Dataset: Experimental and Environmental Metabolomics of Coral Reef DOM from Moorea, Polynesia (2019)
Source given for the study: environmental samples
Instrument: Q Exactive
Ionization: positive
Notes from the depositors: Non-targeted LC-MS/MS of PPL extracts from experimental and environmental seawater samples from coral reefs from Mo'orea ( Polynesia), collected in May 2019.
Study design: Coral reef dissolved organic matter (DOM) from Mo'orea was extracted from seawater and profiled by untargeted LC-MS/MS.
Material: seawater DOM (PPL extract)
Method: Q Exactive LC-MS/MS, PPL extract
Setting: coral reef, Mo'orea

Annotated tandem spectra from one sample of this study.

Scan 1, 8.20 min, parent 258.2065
weak, <10% | 223.169 [C14H23O2+ (H2O + NH3 lost)]; 212.201 [C13H26NO+ (CH2O2 lost)]; 205.159; 204.175; 195.175 [C13H23O+ (CH5NO2 lost)]; 187.148 [C14H19+ (H9NO3 lost)]; 152.143; 138.128 [C9H16N+]; 135.117 [C10H15+]; 124.112; 123.117; 113.079; 112.076 [C6H10NO+]; 111.081; 109.101 [C8H13+]; 107.086 [C8H11+]; 97.101 [C7H13+]; 97.065; 93.070; 83.086 [C6H11+]; 81.070 [C6H9+]; 79.054
strong, >10% | 240.196 [C14H26NO2+ (H2O lost)]; 222.185 [C14H24NO+ (2 H2O lost)]; 194.190 [C13H24N+ (CH2O2 + H2O lost)]; 177.164 [C13H21+ (CH7NO3 lost)]; 121.101 [C9H13+]; 95.086 [C7H11+]
Interpretation: C14H28NO3+; most likely C14H27NO3 as [M+H]+. No structure assigned. Confidence 1.00.
Structure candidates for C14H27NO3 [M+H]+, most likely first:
  14-amino-14-oxotetradecanoic acid, NC(=O)CCCCCCCCCCCCC(=O)O (in silico), p=0.12
  14-amino-7-oxotetradecanoic acid, NCCCCCCCC(=O)CCCCCC(=O)O, p=0.06
  not listed, p=0.82

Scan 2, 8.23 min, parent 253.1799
strong, >10% | 253.180 [C15H25O3+ (precursor)]; 235.169 [C15H23O2+ (H2O lost)]; 217.159 [C15H21O+ (2 H2O lost)]; 209.154 [C13H21O2+ (C2H4O lost)]; 207.138 [C13H19O2+ (C2H6O lost)]; 199.148 [C15H19+ (3 H2O lost)]; 195.138 [C12H19O2+ (C3H6O lost)]; 191.143 [C13H19O+ (C2H6O2 lost)]; 177.128 [C12H17O+ (C3H8O2 lost)]; 175.148 [C13H19+ (C2H6O3 lost)]; 173.133 [C13H17+ (C2H8O3 lost)]; 161.133 [C12H17+ (C3H8O3 lost)]; 159.117 [C12H15+ (C3H10O3 lost)]; 157.101 [C12H13+ (C3H12O3 lost)]; 147.117 [C11H15+]; 143.085; 135.117 [C10H15+]; 133.101 [C10H13+]; 121.101 [C9H13+]; 119.086 [C9H11+]; 113.060 [C6H9O2+]; 107.086 [C8H11+]; 105.070 [C8H9+]; 99.044 [C5H7O2+]; 95.086 [C7H11+]; 93.070 [C7H9+]; 85.065 [C5H9O+]; 81.070 [C6H9+]
Interpretation: C15H25O3+; most likely C15H24O3 as [M+H]+. No structure assigned. Confidence 0.82.

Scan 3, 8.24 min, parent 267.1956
weak, <10% | 175.112; 171.117 [C13H15+ (C3H12O3 lost)]; 165.127; 135.117 [C10H15+]; 83.086 [C6H11+]; 81.070 [C6H9+]
strong, >10% | 267.195 [C16H27O3+ (precursor)]; 249.185 [C16H25O2+ (H2O lost)]; 231.174 [C16H23O+ (2 H2O lost)]; 221.190 [C15H25O+ (CH2O2 lost)]; 213.164 [C16H21+ (3 H2O lost)]; 207.174 [C14H23O+ (C2H4O2 lost)]; 203.179 [C15H23+ (CH2O2 + H2O lost)]; 191.143; 189.164 [C14H21+ (C2H6O3 lost)]; 177.164 [C13H21+ (C3H6O3 lost)]; 173.132 [C13H17+ (C3H10O3 lost)]; 163.148 [C12H19+]; 161.132 [C12H17+]; 149.132 [C11H17+]; 147.117 [C11H15+]; 133.101 [C10H13+]; 121.101 [C9H13+]; 119.085 [C9H11+]; 111.080 [C7H11O+]; 109.101 [C8H13+]; 107.085 [C8H11+]; 95.085 [C7H11+]
Interpretation: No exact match. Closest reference: 12,15-dihydroxy-7-methyl-8-oxabicyclo[11.3.0]hexadeca-2,10-dien-9-one, CC1CCCC=CC2CC(O)CC2C(O)C=CC(=O)O1 ([M+H-H2O]+ 263.1642), shifted by +4.0313 (+H4). Ion formula C16H27O3+. Treat the relationship as a lead only.

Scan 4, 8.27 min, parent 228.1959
weak, <10% | 211.169 [C13H23O2+ (NH3 lost)]; 149.133 [C11H17+ (C2H9NO2 lost)]; 137.096; 135.117 [C10H15+ (C3H11NO2 lost)]; 123.117 [C9H15+]; 123.080 [C8H11O+]; 121.101 [C9H13+]; 111.117 [C8H15+]; 107.085 [C8H11+]; 105.070 [C8H9+]; 97.065 [C6H9O+]; 91.054 [C7H7+]; 85.065 [C5H9O+]; 79.054 [C6H7+]
strong, >10% | 228.196 [C13H26NO2+ (precursor)]; 193.159 [C13H21O+ (H2O + NH3 lost)]; 175.148 [C13H19+ (2 H2O + NH3 lost)]; 151.148 [C11H19+ (C2H7NO2 lost)]; 147.117 [C11H15+ (C2H11NO2 lost)]; 133.101 [C10H13+ (C3H13NO2 lost)]; 119.086 [C9H11+]; 111.080 [C7H11O+]; 109.101 [C8H13+]; 97.101 [C7H13+]; 95.086 [C7H11+]; 93.070 [C7H9+]; 83.086 [C6H11+]; 81.070 [C6H9+]
Interpretation: Ion formula C13H26NO2+; adduct and structure open. Confidence 1.00.

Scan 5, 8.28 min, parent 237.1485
weak, <10% | 219.174; 219.138 [C14H19O2+ (H2O lost)]; 201.164; 201.128 [C14H17O+ (2 H2O lost)]; 173.133 [C13H17+ (CH2O2 + H2O lost)]; 161.133 [C12H17+ (C2H4O3 lost)]; 145.101 [C11H13+ (C3H8O3 lost)]; 137.096 [C9H13O+]; 135.117 [C10H15+]; 135.080 [C9H11O+]; 133.101 [C10H13+]; 123.080 [C8H11O+]; 121.101 [C9H13+]; 109.065 [C7H9O+]; 107.086 [C8H11+]; 105.070 [C8H9+]; 95.086 [C7H11+]; 95.049 [C6H7O+]; 93.070 [C7H9+]; 81.070 [C6H9+]
strong, >10% | 237.149 [C14H21O3+ (precursor)]; 179.107 [C11H15O2+ (C3H6O lost)]; 177.127 [C12H17O+ (C2H4O2 lost)]; 161.096 [C11H13O+ (C3H8O2 lost)]; 159.117 [C12H15+ (C2H6O3 lost)]; 119.086 [C9H11+]; 109.101 [C8H13+]; 99.044 [C5H7O2+]
Interpretation: Ion formula C14H21O3+; adduct and structure open. Confidence 1.00.

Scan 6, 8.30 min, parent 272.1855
weak, <10% | 241.236; 211.206; 201.127 [C14H17O+ (H9NO3 lost)]; 195.138 [C12H19O2+ (C2H7NO2 lost)]; 195.102 [C11H15O3+ (C3H11NO lost)]; 167.107 [C10H15O2+]; 159.117 [C12H15+]; 155.107 [C9H15O2+]; 141.127; 137.096 [C9H13O+]; 135.080 [C9H11O+]; 133.101; 127.112; 123.080; 121.101 [C9H13+]; 119.086 [C9H11+]; 109.065; 107.086; 95.086 [C7H11+]; 93.070; 81.070 [C6H9+]
strong, >10% | 237.149 [C14H21O3+ (H2O + NH3 lost)]; 219.138 [C14H19O2+ (2 H2O + NH3 lost)]; 179.107 [C11H15O2+ (C3H11NO2 lost)]; 177.127 [C12H17O+ (C2H9NO3 lost)]; 161.096 [C11H13O+]; 109.101 [C8H13+]; 99.044 [C5H7O2+]
Interpretation: Ion formula C14H26NO4+; adduct and structure open. Confidence 1.00.

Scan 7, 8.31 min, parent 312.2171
weak, <10% | 231.175 [C16H23O+ (CH7NO3 lost)]; 221.190; 213.164 [C16H21+ (CH9NO4 lost)]; 207.174; 203.180 [C15H23+]; 189.164 [C14H21+]; 177.164; 173.133; 163.148; 161.133; 149.096; 147.117 [C11H15+]; 133.101; 131.086; 123.080 [C8H11O+]; 122.097; 121.101; 119.086; 109.065; 107.086; 97.101 [C7H13+]; 81.070
strong, >10% | 267.196 [C16H27O3+ (CH3NO lost)]; 249.185 [C16H25O2+ (CH5NO2 lost)]; 158.118 [C8H16NO2+]; 140.107 [C8H14NO+]; 109.101 [C8H13+]; 95.086 [C7H11+]
Interpretation: C17H30NO4+; most likely C17H29NO4 as [M+H]+. No structure assigned. Confidence 0.80.

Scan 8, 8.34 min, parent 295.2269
weak, <10% | 189.112; 150.104; 135.080 [C9H11O+]; 132.094; 123.080 [C8H11O+]; 119.086 [C9H11+]; 109.101 [C8H13+]; 106.078; 99.044 [C5H7O2+]; 97.101 [C7H13+]; 95.049 [C6H7O+]; 92.062; 85.065 [C5H9O+]
strong, >10% | 295.226 [C18H31O3+ (precursor)]; 277.216 [C18H29O2+ (H2O lost)]; 167.107 [C10H15O2+]; 149.096 [C10H13O+]; 131.086 [C10H11+]; 125.096 [C8H13O+]; 121.101 [C9H13+]; 109.065 [C7H9O+]; 107.086 [C8H11+]; 105.070 [C8H9+]; 95.086 [C7H11+]; 93.070 [C7H9+]; 91.054 [C7H7+]; 81.070 [C6H9+]; 79.054 [C6H7+]
Interpretation: Ion formula C18H31O3+; adduct and structure open. Confidence 1.00.

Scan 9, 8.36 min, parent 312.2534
weak, <10% | 277.180; 263.164; 259.170; 245.154; 189.164; 167.107 [C10H15O2+]; 147.117 [C11H15+]; 137.096 [C9H13O+]; 133.101 [C10H13+]; 123.081 [C8H11O+]; 121.101 [C9H13+]; 119.086 [C9H11+]; 109.065 [C7H9O+]; 105.070 [C8H9+]; 97.101 [C7H13+]; 93.070 [C7H9+]; 81.070 [C6H9+]
strong, >10% | 267.196 [C16H27O3+ (C2H7N lost)]; 249.185 [C16H25O2+ (C2H9NO lost)]; 231.175 [C16H23O+ (C2H11NO2 lost)]; 161.060; 158.118 [C8H16NO2+]; 149.096 [C10H13O+]; 140.107 [C8H14NO+]; 131.086 [C10H11+]; 109.101 [C8H13+]; 107.086 [C8H11+]; 95.086 [C7H11+]
Interpretation: Ion formula C18H34NO3+; adduct and structure open. Confidence 1.00.

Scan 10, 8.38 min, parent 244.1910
weak, <10% | 244.190 [C13H26NO3+ (precursor)]; 227.164; 226.180; 213.149; 209.154; 194.154 [C12H20NO+ (CH6O2 lost)]; 191.180; 184.170 [C11H22NO+ (C2H4O2 lost)]; 177.128; 159.117 [C12H15+ (CH11NO3 lost)]; 135.117 [C10H15+]; 121.101 [C9H13+]; 114.063; 113.060 [C6H9O2+]; 111.081 [C7H11O+]; 109.101; 107.086 [C8H11+]; 97.101; 97.065 [C6H9O+]; 95.086 [C7H11+]; 93.070 [C7H9+]; 83.086 [C6H11+]; 81.070 [C6H9+]; 79.054
strong, >10% | 212.165 [C12H22NO2+ (CH4O lost)]; 167.143 [C11H19O+ (C2H7NO2 lost)]; 166.159 [C11H20N+ (C2H6O3 lost)]; 149.133 [C11H17+ (C2H9NO3 lost)]
Interpretation: C13H26NO3+; most likely C13H25NO3 as [M+H]+. No structure assigned. Likely class: Fatty Acyls. Confidence 1.00.

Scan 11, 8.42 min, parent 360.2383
weak, <10% | 224.165; 109.065; 95.049; 93.070
strong, >10% | 171.102 [C9H15O3+]; 153.091 [C9H13O2+]; 111.081 [C7H11O+]
Interpretation: Ion formula probably C18H34NO6+. Confidence 0.86.

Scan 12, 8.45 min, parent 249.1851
weak, <10% | 231.141; 187.148 [C14H19+ (C2H6O2 lost)]; 171.117 [C13H15+ (C3H10O2 lost)]; 163.148 [C12H19+ (C4H6O2 lost)]; 145.101 [C11H13+]; 123.080 [C8H11O+]; 111.080 [C7H11O+]; 83.086 [C6H11+]
strong, >10% | 249.185 [C16H25O2+ (precursor)]; 231.175 [C16H23O+ (H2O lost)]; 213.164 [C16H21+ (2 H2O lost)]; 207.174 [C14H23O+ (C2H2O lost)]; 203.180 [C15H23+ (CH2O2 lost)]; 191.143 [C13H19O+ (C3H6O lost)]; 189.164 [C14H21+ (C2H4O2 lost)]; 189.128 [C13H17O+ (C3H8O lost)]; 175.112 [C12H15O+ (C4H10O lost)]; 173.133 [C13H17+ (C3H8O2 lost)]; 161.133 [C12H17+ (C4H8O2 lost)]; 147.117 [C11H15+]; 147.081 [C10H11O+]; 133.101 [C10H13+]; 121.101 [C9H13+]; 119.086 [C9H11+]; 119.049 [C8H7O+]; 109.101 [C8H13+]; 107.086 [C8H11+]; 95.086 [C7H11+]
Interpretation: Ion formula C16H25O2+; adduct and structure open. Likely class: Prenol lipids. Confidence 1.00.
